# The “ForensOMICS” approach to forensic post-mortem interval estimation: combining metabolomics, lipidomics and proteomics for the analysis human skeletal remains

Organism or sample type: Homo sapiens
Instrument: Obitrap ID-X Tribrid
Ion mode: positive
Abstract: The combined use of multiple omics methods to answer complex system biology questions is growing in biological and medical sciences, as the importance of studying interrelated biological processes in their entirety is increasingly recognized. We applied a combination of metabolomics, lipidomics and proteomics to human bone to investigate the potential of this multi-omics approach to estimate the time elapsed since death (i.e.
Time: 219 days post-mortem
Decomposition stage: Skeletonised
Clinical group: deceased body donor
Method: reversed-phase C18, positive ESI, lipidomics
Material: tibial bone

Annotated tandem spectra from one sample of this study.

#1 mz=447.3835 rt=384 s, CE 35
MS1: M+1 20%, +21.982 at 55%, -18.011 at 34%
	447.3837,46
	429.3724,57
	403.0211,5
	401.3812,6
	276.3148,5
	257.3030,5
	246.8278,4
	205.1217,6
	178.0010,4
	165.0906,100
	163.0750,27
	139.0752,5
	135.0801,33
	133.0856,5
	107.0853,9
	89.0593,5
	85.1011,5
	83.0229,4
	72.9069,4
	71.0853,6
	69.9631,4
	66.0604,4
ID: The ion is C29H51O3+. Class: Prenol lipids.
Annotated peaks: 71.0853 C5H11+ | 85.1011 C6H13+ | 107.0853 C8H11+ | 135.0801 C9H11O+ | 139.0752 C8H11O2+ | 163.0750 C10H11O2+ | 165.0906 C10H13O2+ | 205.1217 C13H17O2+ | 429.3724 C29H49O2+ (H2O lost) | 447.3837 precursor

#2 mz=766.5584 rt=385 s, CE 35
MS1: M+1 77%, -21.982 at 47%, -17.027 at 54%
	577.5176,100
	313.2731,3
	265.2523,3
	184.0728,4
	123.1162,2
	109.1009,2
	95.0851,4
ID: Level 3: PG 34:1 | C40H77O10P | [M+NH4]+. Only the total of carbons and double bonds is known.
Annotated peaks: 95.0851 C7H11+ | 577.5176 C37H69O4+

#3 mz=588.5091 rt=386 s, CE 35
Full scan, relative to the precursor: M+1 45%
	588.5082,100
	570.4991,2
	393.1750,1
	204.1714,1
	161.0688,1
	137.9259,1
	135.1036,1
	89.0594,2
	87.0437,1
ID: Ion C34H71NO4P+; neutral C34H70NO4P, RDBE 1; structure open.
Annotated peaks: 135.1036 C9H13N+• | 570.4991 C34H69NO3P+ (H2O lost) | 588.5082 precursor

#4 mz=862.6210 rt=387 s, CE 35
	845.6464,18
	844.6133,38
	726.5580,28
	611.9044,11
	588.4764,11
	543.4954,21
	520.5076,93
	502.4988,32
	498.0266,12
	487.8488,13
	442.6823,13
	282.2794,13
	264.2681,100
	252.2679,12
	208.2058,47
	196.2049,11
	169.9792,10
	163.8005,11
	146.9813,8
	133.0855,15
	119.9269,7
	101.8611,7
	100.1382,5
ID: Ion C46H88NO13+, likely [M+H]+ of C46H87NO13; structure open. Class: Sphingolipids.
Annotated peaks: 196.2049 C13H26N+ | 208.2058 C14H26N+ | 252.2679 C17H34N+ | 264.2681 C18H34N+ | 282.2794 C18H36NO+ | 520.5076 C34H66NO2+ | 543.4954 C33H67O5+ | 844.6133 C46H86NO12+ (H2O lost)

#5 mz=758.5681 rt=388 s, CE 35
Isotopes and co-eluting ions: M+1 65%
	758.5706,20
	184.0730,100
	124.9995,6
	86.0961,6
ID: [M+H]+ of PC 34:2, C42H80NO8P.
Annotated peaks: 86.0961 C5H12N+ | 124.9995 C2H6O4P+ | 184.0730 C5H15NO4P+ | 758.5706 precursor

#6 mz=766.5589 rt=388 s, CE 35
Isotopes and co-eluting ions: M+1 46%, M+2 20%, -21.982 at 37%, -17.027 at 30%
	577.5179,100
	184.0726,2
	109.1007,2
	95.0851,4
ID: Fragments are those of a phosphatidylglycerol (or its isomer BMP). Mass fits PG 34:1, C40H77O10P, as [M+NH4]+.
Annotated peaks: 577.5179 C37H69O4+

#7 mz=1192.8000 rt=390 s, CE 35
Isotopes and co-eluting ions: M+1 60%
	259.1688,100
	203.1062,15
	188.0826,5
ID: No annotation.

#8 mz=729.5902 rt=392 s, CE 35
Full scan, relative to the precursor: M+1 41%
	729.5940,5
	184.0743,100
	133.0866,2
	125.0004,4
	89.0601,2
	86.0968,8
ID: [M+H]+ of SM 36:2;O2, C41H81N2O6P.
Annotated peaks: 86.0968 C5H12N+ | 125.0004 C2H6O4P+ | 184.0743 C12H10NO+ | 729.5940 precursor

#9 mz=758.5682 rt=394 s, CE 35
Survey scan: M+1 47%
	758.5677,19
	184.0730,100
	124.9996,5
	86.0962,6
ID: [M+H]+ of PC 34:2, C42H80NO8P.
Annotated peaks: 86.0962 C5H12N+ | 124.9996 C2H6O4P+ | 184.0730 C5H15NO4P+ | 758.5677 precursor

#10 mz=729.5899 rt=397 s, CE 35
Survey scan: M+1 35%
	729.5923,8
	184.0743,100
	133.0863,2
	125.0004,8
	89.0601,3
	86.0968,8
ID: [M+H]+ of SM 36:2;O2, C41H81N2O6P.
Annotated peaks: 86.0968 C5H12N+ | 125.0004 C2H6O4P+ | 184.0743 C12H10NO+ | 729.5923 precursor

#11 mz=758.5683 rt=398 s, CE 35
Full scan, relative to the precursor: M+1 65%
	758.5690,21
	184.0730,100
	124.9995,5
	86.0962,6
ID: Fragments are those of a phosphatidylcholine. Mass fits PC 34:2, C42H80NO8P, as [M+H]+.
Annotated peaks: 86.0962 C5H12N+ | 124.9995 C2H6O4P+ | 184.0730 C5H15NO4P+ | 758.5690 precursor

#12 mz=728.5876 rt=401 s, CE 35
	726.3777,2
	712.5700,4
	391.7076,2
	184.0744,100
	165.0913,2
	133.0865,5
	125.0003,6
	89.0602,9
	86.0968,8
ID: Unknown.

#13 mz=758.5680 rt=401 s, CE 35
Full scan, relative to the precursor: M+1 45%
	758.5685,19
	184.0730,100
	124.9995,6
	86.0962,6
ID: [M+H]+ of PC 34:2, C42H80NO8P.
Annotated peaks: 86.0962 C5H12N+ | 124.9995 C2H6O4P+ | 184.0730 C5H15NO4P+ | 758.5685 precursor

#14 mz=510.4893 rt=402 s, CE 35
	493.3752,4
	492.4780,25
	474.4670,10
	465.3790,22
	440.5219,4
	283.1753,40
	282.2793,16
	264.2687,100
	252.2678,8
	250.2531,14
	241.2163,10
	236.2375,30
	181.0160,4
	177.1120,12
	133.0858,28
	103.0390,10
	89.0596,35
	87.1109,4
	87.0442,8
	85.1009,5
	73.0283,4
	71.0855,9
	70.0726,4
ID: [M+H]+ of Cer 18:1;O2/14:0, C32H63NO3 (rule-based lipid annotation). Double-bond positions are not determined.
Annotated peaks: 71.0855 C5H11+ | 73.0283 C3H5O2+ | 85.1009 C6H13+ | 87.0442 C4H7O2+ | 103.0390 C4H7O3+ | 236.2375 C16H30N+ | 241.2163 C15H29O2+ | 250.2531 C17H32N+ | 252.2678 C17H34N+ | 264.2687 C18H34N+ | 282.2793 C18H36NO+ | 474.4670 C32H60NO+ (2 H2O lost) | 492.4780 C32H62NO2+ (H2O lost)

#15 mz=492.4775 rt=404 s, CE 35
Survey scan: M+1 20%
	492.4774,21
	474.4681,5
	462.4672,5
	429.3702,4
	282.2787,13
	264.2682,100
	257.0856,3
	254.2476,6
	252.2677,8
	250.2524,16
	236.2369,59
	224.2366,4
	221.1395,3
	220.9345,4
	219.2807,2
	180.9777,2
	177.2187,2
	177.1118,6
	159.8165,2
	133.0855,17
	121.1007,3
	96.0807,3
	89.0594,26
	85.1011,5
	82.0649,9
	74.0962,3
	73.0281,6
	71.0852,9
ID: The ion is C32H62NO2+. Class: Sphingolipids.
Annotated peaks: 71.0852 C5H11+ | 73.0281 C3H5O2+ | 82.0649 C5H8N+ | 85.1011 C6H13+ | 236.2369 C16H30N+ | 250.2524 C17H32N+ | 252.2677 C17H34N+ | 254.2476 C16H32NO+ | 264.2682 C18H34N+ | 282.2787 C18H36NO+ | 462.4672 C31H60NO+ (CH2O lost) | 492.4774 precursor

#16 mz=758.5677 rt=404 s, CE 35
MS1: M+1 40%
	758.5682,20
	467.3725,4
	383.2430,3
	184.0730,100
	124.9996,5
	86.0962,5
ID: Level 3: PC 34:2 | C42H80NO8P | [M+H]+.
Annotated peaks: 86.0962 C5H12N+ | 124.9996 C2H6O4P+ | 184.0730 C5H15NO4P+ | 758.5682 precursor

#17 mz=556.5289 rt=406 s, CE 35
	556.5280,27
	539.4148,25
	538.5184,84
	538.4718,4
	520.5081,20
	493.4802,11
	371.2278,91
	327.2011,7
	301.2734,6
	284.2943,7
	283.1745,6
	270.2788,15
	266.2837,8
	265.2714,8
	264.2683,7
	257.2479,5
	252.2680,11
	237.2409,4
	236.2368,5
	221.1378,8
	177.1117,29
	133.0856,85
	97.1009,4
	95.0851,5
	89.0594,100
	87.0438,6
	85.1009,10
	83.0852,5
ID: Ion C34H70NO4+, likely [M+H]+ of C34H69NO4; structure open.
Annotated peaks: 83.0852 C6H11+ | 85.1009 C6H13+ | 87.0438 C4H7O2+ | 95.0851 C7H11+ | 97.1009 C7H13+ | 236.2368 C16H30N+ | 252.2680 C17H34N+ | 264.2683 C18H34N+ | 266.2837 C18H36N+ | 270.2788 C17H36NO+ | 284.2943 C18H38NO+ | 301.2734 C18H37O3+ | 520.5081 C34H66NO2+ (2 H2O lost) | 538.5184 C34H68NO3+ (H2O lost) | 556.5280 precursor

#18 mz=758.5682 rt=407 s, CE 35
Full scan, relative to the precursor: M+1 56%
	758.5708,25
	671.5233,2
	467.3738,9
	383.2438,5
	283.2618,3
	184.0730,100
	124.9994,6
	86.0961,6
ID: Level 3: PC 34:2 | C42H80NO8P | [M+H]+.
Annotated peaks: 86.0961 C5H12N+ | 124.9994 C2H6O4P+ | 184.0730 C5H15NO4P+ | 758.5708 precursor

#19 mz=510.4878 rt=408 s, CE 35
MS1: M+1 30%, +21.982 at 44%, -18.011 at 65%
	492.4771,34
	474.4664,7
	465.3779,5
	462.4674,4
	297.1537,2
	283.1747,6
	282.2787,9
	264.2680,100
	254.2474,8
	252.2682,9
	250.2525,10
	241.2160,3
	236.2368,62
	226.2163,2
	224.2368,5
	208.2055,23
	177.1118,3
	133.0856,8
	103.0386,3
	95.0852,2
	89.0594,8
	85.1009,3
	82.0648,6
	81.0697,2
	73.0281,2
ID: [M+H]+ of Cer 32:1;O2, C32H63NO3 (rule-based lipid annotation).
Annotated peaks: 82.0648 C5H8N+ | 208.2055 C14H26N+ | 224.2368 C15H30N+ | 236.2368 C16H30N+ | 250.2525 C17H32N+ | 252.2682 C17H34N+ | 254.2474 C16H32NO+ | 264.2680 C18H34N+ | 282.2787 C18H36NO+ | 474.4664 C32H60NO+ (2 H2O lost) | 492.4771 C32H62NO2+ (H2O lost)

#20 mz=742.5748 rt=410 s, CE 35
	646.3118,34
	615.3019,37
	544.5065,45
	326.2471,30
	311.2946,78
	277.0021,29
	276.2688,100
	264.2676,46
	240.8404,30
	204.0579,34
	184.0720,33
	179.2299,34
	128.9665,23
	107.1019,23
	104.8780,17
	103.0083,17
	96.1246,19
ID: Unknown.

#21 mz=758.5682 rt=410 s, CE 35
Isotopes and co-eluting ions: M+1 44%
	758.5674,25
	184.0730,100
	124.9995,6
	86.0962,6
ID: Fragments are those of a phosphatidylcholine. Mass fits PC 34:2, C42H80NO8P, as [M+H]+. Only the total of carbons and double bonds is known.
Annotated peaks: 86.0962 C5H12N+ | 124.9995 C2H6O4P+ | 184.0730 C5H15NO4P+ | 758.5674 precursor

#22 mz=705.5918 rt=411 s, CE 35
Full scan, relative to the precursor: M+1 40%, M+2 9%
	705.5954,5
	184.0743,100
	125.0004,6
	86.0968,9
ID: The ion is C39H82N2O6P+.
Annotated peaks: 86.0968 C5H12N+ | 125.0004 C2H6O4P+ | 184.0743 C12H10NO+ | 705.5954 precursor
